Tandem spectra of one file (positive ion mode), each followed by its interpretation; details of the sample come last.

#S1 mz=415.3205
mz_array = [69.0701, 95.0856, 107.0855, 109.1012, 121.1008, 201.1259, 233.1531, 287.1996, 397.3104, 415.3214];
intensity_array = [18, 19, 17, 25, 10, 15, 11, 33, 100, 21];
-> The ion is C27H43O3+. Class: Steroids and steroid derivatives. Confidence 1.00. RT 5.8 min.
Peak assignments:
  415.3214 precursor
  397.3104 C27H41O2+ loss of H2O
  287.1996 C19H27O2+
  233.1531 C15H21O2+
  121.1008 C9H13+
  109.1012 C8H13+
  107.0855 C8H11+
  95.0856 C7H11+
  69.0701 C5H9+

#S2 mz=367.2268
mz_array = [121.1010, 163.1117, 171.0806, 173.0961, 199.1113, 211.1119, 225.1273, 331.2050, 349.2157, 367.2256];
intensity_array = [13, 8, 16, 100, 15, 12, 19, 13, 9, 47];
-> The ion is C24H31O3+. Confidence 1.00. RT 5.9 min.
Peak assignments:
  367.2256 precursor
  349.2157 C24H29O2+ loss of H2O
  331.2050 C24H27O+ loss of 2 H2O
  225.1273 C16H17O+
  211.1119 C15H15O+
  199.1113 C14H15O+
  173.0961 C12H13O+
  171.0806 C12H11O+
  163.1117 C11H15O+
  121.1010 C9H13+

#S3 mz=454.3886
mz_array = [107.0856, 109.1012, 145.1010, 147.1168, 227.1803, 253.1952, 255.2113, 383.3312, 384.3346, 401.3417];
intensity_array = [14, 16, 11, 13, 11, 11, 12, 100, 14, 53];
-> 5beta-cholestane-3alpha,7alpha,12alpha,26-tetrol, CC(CO)CCCC(C)C1CCC2C3C(O)CC4CC(O)CCC4(C)C3CC(O)C12C or a close isomer (C27H48O4, [M+NH4]+). Class: Steroids and steroid derivatives. Confidence 0.93. RT 5.9 min.
Peak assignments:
  401.3417 C27H45O2+ loss of 2 H2O + NH3
  383.3312 C27H43O+ loss of H9NO3
  227.1803 C17H23+
  147.1168 C11H15+
  145.1010 C11H13+
  109.1012 C8H13+
  107.0856 C8H11+
Possible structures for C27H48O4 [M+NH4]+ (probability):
  5beta-cholestane-3alpha,7alpha,12alpha,26-tetrol, CC(CO)CCCC(C)C1CCC2C3C(O)CC4CC(O)CCC4(C)C3CC(O)C12C (0.42)
  5beta-Cholestane-3alpha,7alpha,12alpha,23-tetrol, CC(C)CC(O)CC(C)C1CCC2C3C(O)CC4CC(O)CCC4(C)C3CC(O)C12C (0.05)
  Cholestane-3,7,12,25-tetrol, CC(CCCC(C)(C)O)C1CCC2C3C(O)CC4CC(O)CCC4(C)C3CC(O)C12C (0.04)
  5alpha-Cholestane-3alpha,7alpha,16alpha,26-tetrol, CC(CO)CCCC(C)C1C(O)CC2C3C(O)CC4CC(O)CCC4(C)C3CCC21C (0.04)
  5beta-cholestane-3alpha,7alpha,12alpha,24-tetrol, CC(C)C(O)CCC(C)C1CCC2C3C(O)CC4CC(O)CCC4(C)C3CC(O)C12C (0.03)
  other (0.42)

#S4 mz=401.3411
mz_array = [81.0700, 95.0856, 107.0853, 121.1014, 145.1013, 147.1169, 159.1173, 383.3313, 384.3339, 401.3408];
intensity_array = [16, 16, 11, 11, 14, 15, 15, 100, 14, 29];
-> The ion is C27H45O2+. Class: Steroids and steroid derivatives. Confidence 1.00. RT 5.9 min.
Peak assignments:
  401.3408 precursor
  383.3313 C27H43O+ loss of H2O
  159.1173 C12H15+
  147.1169 C11H15+
  145.1013 C11H13+
  121.1014 C9H13+
  107.0853 C8H11+
  95.0856 C7H11+
  81.0700 C6H9+

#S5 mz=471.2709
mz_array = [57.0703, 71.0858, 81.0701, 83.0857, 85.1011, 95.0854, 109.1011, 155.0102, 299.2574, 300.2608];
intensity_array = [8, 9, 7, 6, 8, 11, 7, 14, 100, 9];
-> Lipid LPG 15:0 (C21H43O9P, [M+H]+); chains and positions are not fixed. Confidence 0.93. RT 6.0 min.
Peak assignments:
  299.2574 C18H35O3+
  155.0102 C3H8O5P+
  109.1011 C8H13+
  95.0854 C7H11+
  85.1011 C6H13+
  83.0857 C6H11+
  81.0701 C6H9+
  71.0858 C5H11+
  57.0703 C4H9+

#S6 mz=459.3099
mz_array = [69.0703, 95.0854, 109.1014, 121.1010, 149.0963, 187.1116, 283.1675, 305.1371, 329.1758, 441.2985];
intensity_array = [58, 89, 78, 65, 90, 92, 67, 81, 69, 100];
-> Ion formula probably C28H43O5+. Confidence 0.50. RT 6.0 min.
Peak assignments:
  441.2985 C28H41O4+ loss of H2O
  329.1758 C20H25O4+
  305.1371 C17H21O5+
  187.1116 C13H15O+
  149.0963 C10H13O+
  121.1010 C9H13+
  109.1014 C8H13+
  95.0854 C7H11+
  69.0703 C5H9+

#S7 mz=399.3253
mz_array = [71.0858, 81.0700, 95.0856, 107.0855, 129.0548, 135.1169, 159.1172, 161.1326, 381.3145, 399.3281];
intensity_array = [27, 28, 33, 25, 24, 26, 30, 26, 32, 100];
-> The ion is C27H43O2+. Class: Steroids and steroid derivatives. Confidence 0.99. RT 6.0 min.
Peak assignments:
  399.3281 precursor
  381.3145 C27H41O+ loss of H2O
  161.1326 C12H17+
  159.1172 C12H15+
  135.1169 C10H15+
  107.0855 C8H11+
  95.0856 C7H11+
  81.0700 C6H9+
  71.0858 C5H11+
Possible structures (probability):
  24-keto-25dehydrocholesterol, C=C(C)C(=O)CCC(C)C1CCC2C3CC=C4CC(O)CCC4(C)C3CCC12C as [M+H]+ (0.07)
  CC(CC#CC(C)(C)O)C1CCC2C3CC=C4CC(O)CCC4(C)C3CCC12C as [M+H]+ (0.04)
  CC(C=O)=CCCC(C)C1CCC2C3CC=C4CC(O)CCC4(C)C3CCC12C as [M+H]+ (0.04)
  CC(C)CCC(=O)C(C)C1=CCC2C3CC=C4CC(O)CCC4(C)C3CCC12C as [M+H]+ (0.03)
  3-hydroxy-5-cholestenoic acid, CC(CCCC(C)C1CCC2C3CC=C4CC(O)CCC4(C)C3CCC12C)C(=O)O as [M+H-H2O]+ (0.03)
  other (0.79)

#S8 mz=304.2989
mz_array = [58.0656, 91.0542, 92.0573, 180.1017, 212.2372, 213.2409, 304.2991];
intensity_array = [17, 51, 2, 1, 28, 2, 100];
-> Benzododecinium, CCCCCCCCCCCC[N+](C)(C)Cc1ccccc1 or a close isomer (C21H38N, [M]+). Confidence 0.97. RT 6.0 min.
Peak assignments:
  304.2991 precursor
  212.2372 C14H30N+ loss of C7H8
  91.0542 C7H7+
  58.0656 C3H8N+
Possible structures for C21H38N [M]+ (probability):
  Benzododecinium, CCCCCCCCCCCC[N+](C)(C)Cc1ccccc1 (0.97)
  other (0.03)

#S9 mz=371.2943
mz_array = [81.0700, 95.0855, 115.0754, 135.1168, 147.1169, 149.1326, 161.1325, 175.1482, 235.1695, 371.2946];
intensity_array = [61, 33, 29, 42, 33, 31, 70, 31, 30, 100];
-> The ion is C25H39O2+. Class: Steroids and steroid derivatives. Confidence 1.00. RT 6.0 min.
Peak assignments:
  371.2946 precursor
  235.1695 C15H23O2+
  175.1482 C13H19+
  161.1325 C12H17+
  149.1326 C11H17+
  147.1169 C11H15+
  135.1168 C10H15+
  115.0754 C6H11O2+
  95.0855 C7H11+
  81.0700 C6H9+

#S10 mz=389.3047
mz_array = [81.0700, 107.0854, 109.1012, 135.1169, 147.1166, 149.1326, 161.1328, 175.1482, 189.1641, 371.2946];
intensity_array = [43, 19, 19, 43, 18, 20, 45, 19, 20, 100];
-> The ion is C25H41O3+. Class: Steroids and steroid derivatives. Confidence 1.00. RT 6.0 min.
Peak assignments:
  371.2946 C25H39O2+ loss of H2O
  189.1641 C14H21+
  175.1482 C13H19+
  161.1328 C12H17+
  149.1326 C11H17+
  147.1166 C11H15+
  135.1169 C10H15+
  109.1012 C8H13+
  107.0854 C8H11+
  81.0700 C6H9+
Possible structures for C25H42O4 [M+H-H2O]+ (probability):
  Methyl Deoxycholate, COC(=O)CCC(C)C1CCC2C3CCC4CC(O)CCC4(C)C3CC(O)C12C (0.23)
  COC1CCC2(C)C(CCC3C2CC(O)C2(C)C(C(C)CCC(=O)O)CCC32)C1 (0.03)
  other (0.74)

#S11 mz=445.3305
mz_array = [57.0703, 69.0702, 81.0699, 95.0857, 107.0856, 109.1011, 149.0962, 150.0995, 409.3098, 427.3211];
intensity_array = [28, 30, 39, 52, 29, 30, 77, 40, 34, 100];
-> The ion is C28H45O4+. Confidence 0.99. RT 6.0 min.
Peak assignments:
  427.3211 C28H43O3+ loss of H2O
  409.3098 C28H41O2+ loss of 2 H2O
  149.0962 C10H13O+
  109.1011 C8H13+
  107.0856 C8H11+
  95.0857 C7H11+
  81.0699 C6H9+
  69.0702 C5H9+
  57.0703 C4H9+

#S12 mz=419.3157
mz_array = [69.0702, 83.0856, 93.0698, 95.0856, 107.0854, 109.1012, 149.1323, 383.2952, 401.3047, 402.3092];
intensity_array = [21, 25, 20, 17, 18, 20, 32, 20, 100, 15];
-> The ion is C26H43O4+. Confidence 0.98. RT 6.1 min.
Peak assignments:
  401.3047 C26H41O3+ loss of H2O
  383.2952 C26H39O2+ loss of 2 H2O
  149.1323 C11H17+
  109.1012 C8H13+
  107.0854 C8H11+
  95.0856 C7H11+
  93.0698 C7H9+
  83.0856 C6H11+
  69.0702 C5H9+

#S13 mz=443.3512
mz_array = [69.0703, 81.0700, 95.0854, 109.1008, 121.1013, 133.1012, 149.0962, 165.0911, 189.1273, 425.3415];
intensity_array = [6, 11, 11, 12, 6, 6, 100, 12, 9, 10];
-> The ion is C29H47O3+. Class: Prenol lipids. Confidence 0.99. RT 6.1 min.
Peak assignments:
  425.3415 C29H45O2+ loss of H2O
  189.1273 C13H17O+
  165.0911 C10H13O2+
  149.0962 C10H13O+
  133.1012 C10H13+
  121.1013 C9H13+
  109.1008 C8H13+
  95.0854 C7H11+
  81.0700 C6H9+
  69.0703 C5H9+

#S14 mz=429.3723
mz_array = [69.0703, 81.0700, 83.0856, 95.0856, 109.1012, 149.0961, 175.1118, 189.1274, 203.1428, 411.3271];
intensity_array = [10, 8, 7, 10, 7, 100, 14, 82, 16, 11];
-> The ion is C29H49O2+. Class: Prenol lipids. Confidence 1.00. RT 6.2 min.
Peak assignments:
  203.1428 C14H19O+
  189.1274 C13H17O+
  175.1118 C12H15O+
  149.0961 C10H13O+
  109.1012 C8H13+
  95.0856 C7H11+
  83.0856 C6H11+
  81.0700 C6H9+
  69.0703 C5H9+
Possible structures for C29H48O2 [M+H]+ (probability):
  CC(C)=CCCC(C)CCCC(C)CCCC1(C)CCc2c(C)c(O)c(C)c(C)c2O1 (0.09)
  Cc1cc(C)c2c(c1C)OC(C)(CCCC(C)CCCC(C)CCCC1(C)CO1)CC2 (in silico) (0.06)
  Cc1cc(C)c2c(c1C)OC(C)(CCCC(C)CCCC(C)CCCC(C)C=O)CC2 (in silico) (0.04)
  other (0.81)

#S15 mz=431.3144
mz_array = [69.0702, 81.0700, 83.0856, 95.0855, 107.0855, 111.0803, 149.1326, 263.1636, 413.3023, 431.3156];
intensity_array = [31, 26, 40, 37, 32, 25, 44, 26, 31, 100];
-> The ion is C27H43O4+. Confidence 0.95. RT 6.2 min.
Peak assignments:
  431.3156 precursor
  263.1636 C16H23O3+
  149.1326 C11H17+
  111.0803 C7H11O+
  107.0855 C8H11+
  95.0855 C7H11+
  83.0856 C6H11+
  81.0700 C6H9+
  69.0702 C5H9+

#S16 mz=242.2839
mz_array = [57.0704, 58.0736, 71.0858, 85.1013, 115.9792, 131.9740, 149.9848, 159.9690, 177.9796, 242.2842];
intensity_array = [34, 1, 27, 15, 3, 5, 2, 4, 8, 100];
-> The ion is C16H36N+. Class: Organonitrogen compounds. Confidence 1.00. RT 6.2 min.
Peak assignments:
  242.2842 precursor
  85.1013 C6H13+
  71.0858 C5H11+
  57.0704 C4H9+

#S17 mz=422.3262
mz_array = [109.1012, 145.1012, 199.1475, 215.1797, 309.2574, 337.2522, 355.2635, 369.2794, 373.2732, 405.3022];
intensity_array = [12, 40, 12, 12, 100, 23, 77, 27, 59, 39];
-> The ion is C25H44NO4+. Class: Steroids and steroid derivatives. Confidence 1.00. RT 6.3 min.
Peak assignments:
  373.2732 C24H37O3+ loss of CH7NO
  369.2794 C25H37O2+ loss of 2 H2O + NH3
  355.2635 C24H35O2+ loss of CH9NO2
  337.2522 C24H33O+ loss of CH11NO3
  309.2574 C23H33+
  215.1797 C16H23+
  199.1475 C15H19+
  145.1012 C11H13+
  109.1012 C8H13+

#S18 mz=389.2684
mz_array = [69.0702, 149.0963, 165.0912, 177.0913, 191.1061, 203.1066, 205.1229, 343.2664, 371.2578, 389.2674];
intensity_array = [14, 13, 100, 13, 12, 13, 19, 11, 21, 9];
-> The ion is C24H37O4+. Class: Prenol lipids. May be an in-source fragment. Confidence 1.00. RT 6.3 min.
Peak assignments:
  389.2674 precursor
  371.2578 C24H35O3+ loss of H2O
  205.1229 C13H17O2+
  203.1066 C13H15O2+
  191.1061 C12H15O2+
  177.0913 C11H13O2+
  165.0912 C10H13O2+
  149.0963 C10H13O+
  69.0702 C5H9+

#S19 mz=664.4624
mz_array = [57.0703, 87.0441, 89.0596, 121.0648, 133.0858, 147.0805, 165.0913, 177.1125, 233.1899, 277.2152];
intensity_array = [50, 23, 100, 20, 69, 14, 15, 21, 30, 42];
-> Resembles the [M+NH4]+ spectrum of Nonoxynol-9 (CCCCCCCCCc1ccc(OCCOCCOCCOCCOCCOCCOCCOCCOCCO)cc1, m/z 634.4525); the precursor differs by +CH2O. So [M+NH4]+ of C34H62O11. The scaffold is a hypothesis. RT 6.3 min.
Peak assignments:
  277.2152 C18H29O2+
  177.1125 C8H17O4+
  165.0913 C10H13O2+
  147.0805 C10H11O+
  133.0858 C6H13O3+
  121.0648 C8H9O+
  89.0596 C4H9O2+
  87.0441 C4H7O2+
  57.0703 C4H9+

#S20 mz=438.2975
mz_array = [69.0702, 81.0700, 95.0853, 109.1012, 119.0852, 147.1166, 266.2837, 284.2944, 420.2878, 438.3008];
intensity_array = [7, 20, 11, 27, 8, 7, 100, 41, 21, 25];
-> Level 3: C21H44NO6P | [M+H]+ | LPE O-16:1 or isomer. The chain is known only by its carbons and double bonds. Compound class: ether lysophosphatidylethanolamine. RT 6.3 min.
Peak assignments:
  438.3008 precursor
  420.2878 C21H43NO5P+ loss of H2O
  284.2944 C18H38NO+
  266.2837 C18H36N+
  95.0853 C7H11+
  81.0700 C6H9+

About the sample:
Species: Rattus norvegicus
Mass spectrometer: maXis
Study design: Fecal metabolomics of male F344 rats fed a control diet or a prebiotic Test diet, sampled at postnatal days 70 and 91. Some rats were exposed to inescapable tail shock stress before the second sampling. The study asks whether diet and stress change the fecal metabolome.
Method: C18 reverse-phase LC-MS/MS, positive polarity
Material: feces
Dataset: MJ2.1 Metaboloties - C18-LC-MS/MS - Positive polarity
Keywords: MJ2.1 metabolites
MassIVE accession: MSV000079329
